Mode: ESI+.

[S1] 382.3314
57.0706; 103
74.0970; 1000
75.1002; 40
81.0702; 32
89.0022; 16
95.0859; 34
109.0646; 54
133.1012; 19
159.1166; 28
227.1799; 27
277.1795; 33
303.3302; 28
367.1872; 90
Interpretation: The ion is C23H44NO3+. Likely class: Fatty Acyls. Confidence 0.98. Elutes at 6.7 min.
Fragment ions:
  109.0646: C7H9O+
  74.0970: C4H12N+
  57.0706: C4H9+

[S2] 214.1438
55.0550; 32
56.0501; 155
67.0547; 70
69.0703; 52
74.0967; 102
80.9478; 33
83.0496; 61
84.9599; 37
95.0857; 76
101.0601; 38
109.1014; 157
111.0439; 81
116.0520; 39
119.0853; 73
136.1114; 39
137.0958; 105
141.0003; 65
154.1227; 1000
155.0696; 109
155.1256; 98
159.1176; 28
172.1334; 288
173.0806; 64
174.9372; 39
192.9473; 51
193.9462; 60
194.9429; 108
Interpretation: The ion is C11H20NO3+. Confidence 0.99. Elutes at 2.7 min.
Fragment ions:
  172.1334: C9H18NO2+ loss of C2H2O
  155.0696: C8H11O3+ loss of C3H9N
  154.1227: C9H16NO+ loss of C2H4O2
  137.0958: C9H13O+ loss of C2H7NO2
  119.0853: C9H11+ loss of C2H9NO3
  111.0439: C6H7O2+
  109.1014: C8H13+
  95.0857: C7H11+
  83.0496: C5H7O+
  74.0967: C4H12N+
  69.0703: C5H9+
  67.0547: C5H7+
  56.0501: C3H6N+

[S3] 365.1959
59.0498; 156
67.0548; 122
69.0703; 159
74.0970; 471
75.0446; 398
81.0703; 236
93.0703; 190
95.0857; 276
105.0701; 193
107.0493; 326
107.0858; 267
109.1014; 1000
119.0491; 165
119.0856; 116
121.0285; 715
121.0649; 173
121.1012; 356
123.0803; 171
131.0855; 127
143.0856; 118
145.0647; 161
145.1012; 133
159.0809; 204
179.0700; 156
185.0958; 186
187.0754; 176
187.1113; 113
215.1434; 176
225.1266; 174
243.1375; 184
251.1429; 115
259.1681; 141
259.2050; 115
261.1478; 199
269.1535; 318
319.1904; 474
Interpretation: C20H29O6+; most likely C20H28O6 as [M+H]+. No structure assigned. Confidence 0.91. Elutes at 5.9 min.
Possible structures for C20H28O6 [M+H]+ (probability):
  COC(=O)C1(C)CCCC2(C)C1CCC1(O)OC12CCC1=CCOC1=O: 16%
  not listed: 84%
Fragment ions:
  319.1904: C19H27O4+ loss of CH2O2
  269.1535: C18H21O2+ loss of C2H8O4
  251.1429: C18H19O+
  243.1375: C16H19O2+
  215.1434: C15H19O+
  187.1113: C13H15O+
  187.0754: C12H11O2+
  185.0958: C13H13O+
  179.0700: C10H11O3+
  159.0809: C11H11O+
  145.1012: C11H13+
  145.0647: C10H9O+
  143.0856: C11H11+
  131.0855: C10H11+
  123.0803: C8H11O+
  121.0649: C8H9O+
  121.0285: C7H5O2+
  119.0856: C9H11+
  119.0491: C8H7O+
  109.1014: C8H13+
  107.0858: C8H11+
  107.0493: C7H7O+
  105.0701: C8H9+
  95.0857: C7H11+
  93.0703: C7H9+
  81.0703: C6H9+
  75.0446: C3H7O2+
  69.0703: C5H9+
  67.0548: C5H7+
  59.0498: C3H7O+

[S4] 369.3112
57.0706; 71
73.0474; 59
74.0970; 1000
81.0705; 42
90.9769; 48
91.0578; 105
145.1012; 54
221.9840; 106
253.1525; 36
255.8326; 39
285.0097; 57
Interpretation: The ion is C21H41N2O3+. This ion alone may not settle the call. Confidence 0.95. Elutes at 5.8 min.
Fragment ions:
  145.1012: C11H13+
  81.0705: C6H9+
  74.0970: C4H12N+
  57.0706: C4H9+

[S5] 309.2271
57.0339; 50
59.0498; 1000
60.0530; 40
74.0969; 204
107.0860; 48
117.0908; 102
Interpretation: C15H33O6+; most likely C15H32O6 as [M+H]+. No structure assigned. Likely class: Organooxygen compounds. Confidence 0.98. Elutes at 3.4 min.
Possible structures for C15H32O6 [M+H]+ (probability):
  PPG (5), CC(O)COC(C)COC(C)COC(C)COC(C)CO: 28%
  CC(O)COCC(C)OC(C)COCC(C)OC(C)CO: 8%
  CC(O)COC(C)COCC(C)OCC(C)OCC(C)O: 4%
  OCCCOCCCOCCCOCCCOCCCO: 3%
  not listed: 57%
Fragment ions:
  117.0908: C6H13O2+
  107.0860: C8H11+
  59.0498: C3H7O+
  57.0339: C3H5O+

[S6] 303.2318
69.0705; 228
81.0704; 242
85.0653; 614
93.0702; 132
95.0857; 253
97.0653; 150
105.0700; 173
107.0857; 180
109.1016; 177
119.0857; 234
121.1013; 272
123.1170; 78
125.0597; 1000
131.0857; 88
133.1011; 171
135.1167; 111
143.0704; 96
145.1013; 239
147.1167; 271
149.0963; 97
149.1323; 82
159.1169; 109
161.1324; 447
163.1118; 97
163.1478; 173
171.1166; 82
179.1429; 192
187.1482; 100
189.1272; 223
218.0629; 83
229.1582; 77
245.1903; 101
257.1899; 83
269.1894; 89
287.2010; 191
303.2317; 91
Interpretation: The ion is C20H31O2+. Confidence 1.00. Elutes at 6.7 min.
Fragment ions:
  303.2317: C20H31O2+ (precursor)
  287.2010: C19H27O2+ loss of CH4
  269.1894: C19H25O+ loss of CH6O
  257.1899: C18H25O+ loss of C2H6O
  245.1903: C17H25O+ loss of C3H6O
  229.1582: C16H21O+ loss of C4H10O
  189.1272: C13H17O+
  187.1482: C14H19+
  179.1429: C12H19O+
  171.1166: C13H15+
  163.1478: C12H19+
  163.1118: C11H15O+
  161.1324: C12H17+
  159.1169: C12H15+
  149.1323: C11H17+
  149.0963: C10H13O+
  147.1167: C11H15+
  145.1013: C11H13+
  135.1167: C10H15+
  131.0857: C10H11+
  125.0597: C7H9O2+
  123.1170: C9H15+
  119.0857: C9H11+
  109.1016: C8H13+
  107.0857: C8H11+
  105.0700: C8H9+
  97.0653: C6H9O+
  95.0857: C7H11+
  93.0702: C7H9+
  85.0653: C5H9O+
  81.0704: C6H9+
  69.0705: C5H9+

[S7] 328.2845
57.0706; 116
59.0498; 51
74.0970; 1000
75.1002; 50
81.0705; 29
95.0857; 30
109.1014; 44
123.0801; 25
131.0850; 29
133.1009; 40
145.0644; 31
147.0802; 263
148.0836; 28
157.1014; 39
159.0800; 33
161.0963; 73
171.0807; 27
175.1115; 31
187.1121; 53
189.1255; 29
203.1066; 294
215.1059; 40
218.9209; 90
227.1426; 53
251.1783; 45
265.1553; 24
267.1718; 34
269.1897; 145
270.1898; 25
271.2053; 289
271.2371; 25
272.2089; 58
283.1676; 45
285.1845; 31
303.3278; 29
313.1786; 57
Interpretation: The ion is C19H38NO3+. Confidence 0.93. Elutes at 6.0 min.
Fragment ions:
  161.0963: C11H13O+
  147.0802: C10H11O+
  109.1014: C8H13+
  74.0970: C4H12N+
  59.0498: C3H7O+
  57.0706: C4H9+

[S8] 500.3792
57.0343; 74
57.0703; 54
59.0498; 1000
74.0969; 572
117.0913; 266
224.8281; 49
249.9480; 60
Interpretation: The ion is C24H54NO9+. Confidence 0.97. Elutes at 5.4 min.
Fragment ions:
  117.0913: C6H13O2+
  59.0498: C3H7O+
  57.0703: C4H9+
  57.0343: C3H5O+

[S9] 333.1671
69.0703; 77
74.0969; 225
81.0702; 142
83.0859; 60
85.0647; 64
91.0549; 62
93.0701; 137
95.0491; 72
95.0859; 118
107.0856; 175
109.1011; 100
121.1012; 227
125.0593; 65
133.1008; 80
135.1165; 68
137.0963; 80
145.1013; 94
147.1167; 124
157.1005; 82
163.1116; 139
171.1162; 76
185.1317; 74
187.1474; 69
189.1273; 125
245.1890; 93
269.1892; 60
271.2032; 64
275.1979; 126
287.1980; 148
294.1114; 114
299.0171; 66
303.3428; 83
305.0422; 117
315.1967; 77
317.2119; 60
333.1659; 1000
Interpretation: The ion is C17H26NaO5+. This ion alone may not settle the call. Confidence 0.95. Elutes at 6.6 min.
Fragment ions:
  333.1659: C17H26NaO5+ (precursor)
  189.1273: C13H17O+
  187.1474: C14H19+
  171.1162: C13H15+
  163.1116: C11H15O+
  157.1005: C12H13+
  147.1167: C11H15+
  145.1013: C11H13+
  137.0963: C9H13O+
  135.1165: C10H15+
  125.0593: C7H9O2+
  109.1011: C8H13+
  107.0856: C8H11+
  95.0859: C7H11+
  95.0491: C6H7O+
  93.0701: C7H9+
  91.0549: C7H7+
  85.0647: C5H9O+
  83.0859: C6H11+
  81.0702: C6H9+
  69.0703: C5H9+

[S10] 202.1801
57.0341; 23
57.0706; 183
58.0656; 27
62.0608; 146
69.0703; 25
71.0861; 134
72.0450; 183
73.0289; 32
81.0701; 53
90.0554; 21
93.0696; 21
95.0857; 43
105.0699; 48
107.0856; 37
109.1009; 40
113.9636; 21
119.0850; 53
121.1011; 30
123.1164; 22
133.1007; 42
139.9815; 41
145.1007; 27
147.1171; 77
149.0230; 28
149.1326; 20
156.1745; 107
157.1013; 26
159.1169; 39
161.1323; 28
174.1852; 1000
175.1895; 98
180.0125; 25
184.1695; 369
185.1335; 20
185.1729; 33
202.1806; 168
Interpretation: C11H24NO2+; most likely C11H23NO2 as [M+H]+. No structure assigned. Confidence 0.96. Elutes at 6.0 min.
Possible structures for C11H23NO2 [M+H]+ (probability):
  CCCCCCCCN(C=O)CCO (in silico): 19%
  not listed: 81%
Fragment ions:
  202.1806: C11H24NO2+ (precursor)
  184.1695: C11H22NO+ loss of H2O
  174.1852: C10H24NO+ loss of CO
  156.1745: C10H22N+ loss of CH2O2
  105.0699: C8H9+ loss of C3H15NO2
  95.0857: C7H11+
  81.0701: C6H9+
  72.0450: C3H6NO+
  71.0861: C5H11+
  62.0608: C2H8NO+
  57.0706: C4H9+

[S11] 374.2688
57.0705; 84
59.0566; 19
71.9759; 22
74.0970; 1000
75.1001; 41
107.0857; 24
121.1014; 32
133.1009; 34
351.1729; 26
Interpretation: The ion is C23H36NO3+. Confidence 1.00. Elutes at 6.4 min.
Fragment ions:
  74.0970: C4H12N+
  57.0705: C4H9+

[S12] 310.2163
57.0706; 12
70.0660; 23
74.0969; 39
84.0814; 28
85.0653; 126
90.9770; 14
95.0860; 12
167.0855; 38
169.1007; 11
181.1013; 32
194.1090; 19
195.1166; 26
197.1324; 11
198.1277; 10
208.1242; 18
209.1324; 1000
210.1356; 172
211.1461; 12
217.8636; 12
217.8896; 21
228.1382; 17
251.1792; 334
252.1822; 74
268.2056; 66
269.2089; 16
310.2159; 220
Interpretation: The ion is C21H28NO+. Confidence 0.96. Elutes at 6.4 min.
Fragment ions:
  310.2159: C21H28NO+ (precursor)
  268.2056: C19H26N+ loss of C2H2O
  251.1792: C19H23+ loss of C2H5NO
  209.1324: C16H17+
  85.0653: C5H9O+

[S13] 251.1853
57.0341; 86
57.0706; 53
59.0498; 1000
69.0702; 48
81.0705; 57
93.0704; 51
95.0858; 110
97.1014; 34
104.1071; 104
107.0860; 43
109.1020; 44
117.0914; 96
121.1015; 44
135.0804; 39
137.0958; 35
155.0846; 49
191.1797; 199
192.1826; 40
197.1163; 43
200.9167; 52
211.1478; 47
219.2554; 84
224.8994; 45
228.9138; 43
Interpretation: C12H27O5+; most likely C12H26O5 as [M+H]+. No structure assigned. Likely class: Organooxygen compounds. Confidence 0.95. Elutes at 2.6 min.
Possible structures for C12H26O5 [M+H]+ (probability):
  Tetrapropylene glycol, CC(O)COC(C)COC(C)COC(C)CO: 44%
  3-[3-[3-(3-hydroxypropoxy)propoxy]propoxy]propan-1-ol, OCCCOCCCOCCCOCCCO: 9%
  CC(O)COC(C)COCC(C)OCC(C)O: 5%
  not listed: 42%
Fragment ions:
  117.0914: C6H13O2+
  109.1020: C8H13+
  107.0860: C8H11+
  95.0858: C7H11+
  93.0704: C7H9+
  81.0705: C6H9+
  69.0702: C5H9+
  59.0498: C3H7O+
  57.0706: C4H9+
  57.0341: C3H5O+

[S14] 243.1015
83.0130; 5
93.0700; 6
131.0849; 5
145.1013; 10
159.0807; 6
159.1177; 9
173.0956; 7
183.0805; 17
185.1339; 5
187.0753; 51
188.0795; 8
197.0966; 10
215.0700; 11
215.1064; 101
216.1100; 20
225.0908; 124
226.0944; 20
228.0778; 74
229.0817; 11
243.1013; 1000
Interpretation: The ion is C15H15O3+. Confidence 1.00. Elutes at 6.2 min.
Fragment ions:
  243.1013: C15H15O3+ (precursor)
  228.0778: C14H12O3+•
  225.0908: C15H13O2+ loss of H2O
  215.1064: C14H15O2+ loss of CO
  215.0700: C13H11O3+ loss of C2H4
  197.0966: C14H13O+ loss of CH2O2
  187.0753: C12H11O2+ loss of C3H4O
  183.0805: C13H11O+ loss of C2H4O2
  173.0956: C12H13O+ loss of C3H2O2
  159.1177: C12H15+ loss of C3O3
  159.0807: C11H11O+ loss of C4H4O2
  145.1013: C11H13+ loss of C4H2O3
  131.0849: C10H11+
  93.0700: C7H9+
  83.0130: C4H3O2+

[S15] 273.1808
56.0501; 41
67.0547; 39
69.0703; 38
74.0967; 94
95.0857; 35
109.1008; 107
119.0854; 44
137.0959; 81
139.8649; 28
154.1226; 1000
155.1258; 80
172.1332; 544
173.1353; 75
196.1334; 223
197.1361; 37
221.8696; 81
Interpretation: The ion is C13H25N2O4+. Confidence 0.99. Elutes at 2.7 min.
Fragment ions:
  196.1334: C11H18NO2+ loss of C2H7NO2
  172.1332: C9H18NO2+
  154.1226: C9H16NO+
  137.0959: C9H13O+
  119.0854: C9H11+
  109.1008: C8H13+
  74.0967: C4H12N+
  56.0501: C3H6N+

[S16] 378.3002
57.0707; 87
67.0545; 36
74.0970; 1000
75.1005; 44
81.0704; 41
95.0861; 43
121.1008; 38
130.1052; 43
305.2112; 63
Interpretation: The ion is C23H40NO3+. Confidence 0.99. Elutes at 6.2 min.
Fragment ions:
  305.2112: C19H29O3+ loss of C4H11N
  95.0861: C7H11+
  81.0704: C6H9+
  74.0970: C4H12N+
  57.0707: C4H9+

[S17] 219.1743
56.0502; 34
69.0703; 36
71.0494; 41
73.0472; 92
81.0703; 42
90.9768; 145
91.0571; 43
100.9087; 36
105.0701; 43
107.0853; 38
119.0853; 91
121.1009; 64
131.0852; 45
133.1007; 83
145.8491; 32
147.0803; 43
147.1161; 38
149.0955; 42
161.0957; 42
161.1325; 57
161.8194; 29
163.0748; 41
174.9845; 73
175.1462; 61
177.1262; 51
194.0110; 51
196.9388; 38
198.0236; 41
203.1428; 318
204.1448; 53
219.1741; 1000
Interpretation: The ion is C15H23O+. Confidence 0.99. Elutes at 4.9 min.
Fragment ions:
  219.1741: C15H23O+ (precursor)
  203.1428: C14H19O+ loss of CH4
  161.1325: C12H17+ loss of C3H6O
  161.0957: C11H13O+ loss of C4H10
  149.0955: C10H13O+ loss of C5H10
  147.1161: C11H15+ loss of C4H8O
  147.0803: C10H11O+ loss of C5H12
  131.0852: C10H11+ loss of C5H12O
  119.0853: C9H11+
  107.0853: C8H11+
  105.0701: C8H9+
  81.0703: C6H9+
  71.0494: C4H7O+
  69.0703: C5H9+

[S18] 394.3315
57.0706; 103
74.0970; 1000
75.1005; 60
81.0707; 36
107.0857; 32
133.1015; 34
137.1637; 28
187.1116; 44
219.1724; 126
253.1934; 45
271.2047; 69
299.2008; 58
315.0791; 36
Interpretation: The ion is C24H44NO3+. Confidence 0.99. Elutes at 6.6 min.
Fragment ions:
  187.1116: C13H15O+
  74.0970: C4H12N+
  57.0706: C4H9+

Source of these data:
Source given for the study: environmental samples
Acquired on: Q Exactive HF
Preparation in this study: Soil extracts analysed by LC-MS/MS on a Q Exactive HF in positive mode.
Method: positive mode LC-MS/MS, Q Exactive HF
Setting: forest
Material: forest soil
Project: Tuebingen Forest Soil Meta-Metabolome
Keywords: Soil, Meta-Metabolome
